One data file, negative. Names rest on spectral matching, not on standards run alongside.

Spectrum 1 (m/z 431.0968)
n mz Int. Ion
1 255.065 100 C15H11O4-
2 149.024 73 C8H5O3-
3 256.069 19
4 150.028 13
5 208.060 9
6 85.029 8 C4H5O2-
7 350.157 7
8 135.009 7
9 121.029 5 C7H5O2-
10 113.023 4
11 170.119 4
12 91.019 4
13 164.071 3
14 350.163 3
15 412.106 2
16 99.009 2
17 71.014 2
18 93.035 2
19 431.095 2 C21H19O10- (precursor)
Interpretation: Ion C21H19O10-, likely [M-H]- of C21H20O10; structure open. (p = 0.97). RT 160 s. CE 15.

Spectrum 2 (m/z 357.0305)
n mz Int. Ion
1 167.021 100
2 124.015 18 C4H2N3O2-
3 111.009 13
4 96.021 6 C3H2N3O-
5 168.025 5
6 129.018 3
Interpretation: Composition C10H6N8NaO6-; not identified further. Another ion of the same compound would help confirm this. (p = 0.96). RT 52 s. CE 15.

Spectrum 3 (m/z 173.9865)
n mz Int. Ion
1 94.030 100 C5H4NO-
2 173.987 14 C5H4NO4S- (precursor)
3 89.890 3
4 112.036 3
Interpretation: Ion C5H4NO4S-, likely [M-H]- of C5H5NO4S; structure open. (p = 0.90). RT 57 s. CE 15.

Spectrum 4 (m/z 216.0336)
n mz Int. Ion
1 136.077 100 C8H10NO-
2 106.043 18
3 216.034 17 C8H10NO4S- (precursor)
4 137.082 7
5 107.045 5
Interpretation: Ion C8H10NO4S-, likely [M-H]- of C8H11NO4S; structure open. (p = 0.99). RT 84 s. CE 15.
Candidates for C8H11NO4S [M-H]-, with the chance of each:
  Tyramine O-sulfate, NCCc1ccc(OS(=O)(=O)O)cc1 (17%)
  m-tyramine sulfate, NCCc1cccc(OS(=O)(=O)O)c1 (12%)
  CNCc1cccc(OS(=O)(=O)O)c1 (in silico) (5%)
  something else (66%)

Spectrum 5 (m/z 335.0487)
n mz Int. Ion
1 167.021 100 C5H3N4O3-
2 124.016 18 C4H2N3O2-
3 111.009 16
4 96.960 8
5 191.020 7
6 168.025 5
7 121.031 4
8 165.065 4
9 133.993 4
10 167.081 3
11 225.056 3
12 96.020 3
13 110.025 2
14 172.956 2
15 208.918 2
16 232.896 2
Interpretation: Composition C10H7N8O6-; not identified further. (p = 0.97). RT 54 s. CE 15.

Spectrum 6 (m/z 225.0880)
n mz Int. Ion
1 148.041 100 C8H6NO2-
2 120.046 22 C7H6NO-
3 149.044 13
4 144.045 10 C9H6NO-
5 147.033 6
6 94.031 3
7 81.101 2
8 200.976 2
9 150.057 2
Interpretation: Formula C10H14N2O4 ([M-H]-), rings plus double bonds: 5. No structure assigned. RT 118 s. CE 15.

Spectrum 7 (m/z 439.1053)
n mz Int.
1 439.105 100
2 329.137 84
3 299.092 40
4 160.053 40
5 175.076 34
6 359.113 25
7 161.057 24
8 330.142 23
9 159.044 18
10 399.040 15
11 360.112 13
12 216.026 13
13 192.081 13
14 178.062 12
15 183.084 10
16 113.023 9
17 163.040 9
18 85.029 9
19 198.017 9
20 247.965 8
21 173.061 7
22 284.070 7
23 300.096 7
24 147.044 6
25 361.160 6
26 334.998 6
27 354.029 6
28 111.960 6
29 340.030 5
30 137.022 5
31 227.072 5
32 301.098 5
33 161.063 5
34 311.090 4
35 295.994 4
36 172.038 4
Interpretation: No annotation. RT 178 s. CE 15.

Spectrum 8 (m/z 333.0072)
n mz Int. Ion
1 253.050 100 C15H9O4-
2 254.054 17
3 208.053 4
4 209.059 3
5 223.041 3
6 224.048 3
7 255.056 3
8 117.035 2
Interpretation: Ion C15H9O7S-, likely [M-H]- of C15H10O7S; structure open. Class: Isoflavonoids. (p = 0.99). RT 205 s. CE 15.

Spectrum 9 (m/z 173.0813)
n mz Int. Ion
1 111.081 100 C7H11O-
2 111.078 34
3 129.091 33 C7H13O2-
4 173.081 32 C8H13O4- (precursor)
5 95.053 28
6 57.035 26 C3H5O-
7 109.066 25 C7H9O-
8 110.068 15
9 67.981 13
10 161.027 11
11 112.083 8
12 83.050 7 C5H7O-
13 145.027 7
Interpretation: Ion C8H13O4-, likely [M-H]- of C8H14O4; structure open. (p = 0.91). RT 174 s. CE 15.
Candidates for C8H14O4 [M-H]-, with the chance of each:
  7-hydroxy-8-oxooctanoic acid, O=CC(O)CCCCCC(=O)O (10%)
  Suberic acid, O=C(O)CCCCCCC(=O)O (4%)
  O=C(O)CCCCCC(=O)CO (in silico) (3%)
  something else (83%)

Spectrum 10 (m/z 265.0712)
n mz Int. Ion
1 133.066 100 C9H9O-
2 121.029 66 C7H5O2-
3 119.014 55
4 143.051 39 C10H7O-
5 91.019 33
6 147.044 32 C9H7O2-
7 161.061 29 C10H9O2-
8 145.031 28
9 159.044 27 C10H7O2-
10 150.028 18
11 149.022 15
12 175.040 12 C10H7O3-
13 265.072 12 C13H13O6- (precursor)
14 92.026 12
15 134.067 11
16 122.033 10
17 129.034 10 C9H5O-
18 89.038 9
19 146.038 9
20 154.983 9
21 137.025 9 C7H5O3-
22 93.033 9
23 131.048 9
24 120.022 8
25 161.027 8
26 130.042 6
27 158.035 6
28 161.021 6
29 160.052 6
30 171.968 6
31 106.075 5
32 138.029 5
33 148.053 5
34 107.053 4
35 188.088 4
36 144.053 4
Interpretation: Composition C13H13O6-; not identified further. (p = 0.93). RT 197 s. CE 15.

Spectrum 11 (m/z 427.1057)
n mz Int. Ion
1 347.148 100 C19H23O6-
2 427.106 79 C19H23O9S- (precursor)
3 348.153 26
4 165.056 13 C9H9O3-
5 147.045 6 C9H7O2-
6 122.037 6
7 332.125 5
8 179.071 4 C10H11O3-
9 129.034 3
10 349.155 3
11 161.060 2
Interpretation: Ion C19H23O9S-, likely [M-H]- of C19H24O9S; structure open. Class: Dibenzylbutane lignans. (p = 0.95). RT 194 s. CE 15.
Candidates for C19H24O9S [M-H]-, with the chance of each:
  COc1cc(CC(CO)C(CO)Cc2ccc(O)c(O)c2)ccc1OS(=O)(=O)O (in silico) (6%)
  COc1cc(CC(CO)C(CO)Cc2ccc(O)c(OS(=O)(=O)O)c2)ccc1O (in silico) (4%)
  COc1cc(CC(CO)C(CO)Cc2ccc(OS(=O)(=O)O)c(O)c2)ccc1O (in silico) (3%)
  something else (87%)

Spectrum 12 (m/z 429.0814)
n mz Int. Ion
1 253.050 100 C15H9O4-
2 254.053 21
3 113.025 5 C5H5O3-
4 117.034 5
5 85.029 4 C4H5O2-
6 252.042 4
7 224.047 2
8 429.082 2 C21H17O10- (precursor)
9 209.059 2
10 197.059 2
Interpretation: Level 3: C21H18O10 | [M-H]- | 3,4,5-trihydroxy-6-(5-hydroxy-4-oxo-2-phenylchromen-7-yl)oxyoxane-2-carboxylic acid or isomer | O=C(O)C1OC(Oc2cc(O)c3c(=O)cc(-c4ccccc4)oc3c2)C(O)C(O)C1O. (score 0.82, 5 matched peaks). RT 166 s. CE 15.

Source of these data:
Mass spectrometer: Waters SYNAPT G2-S
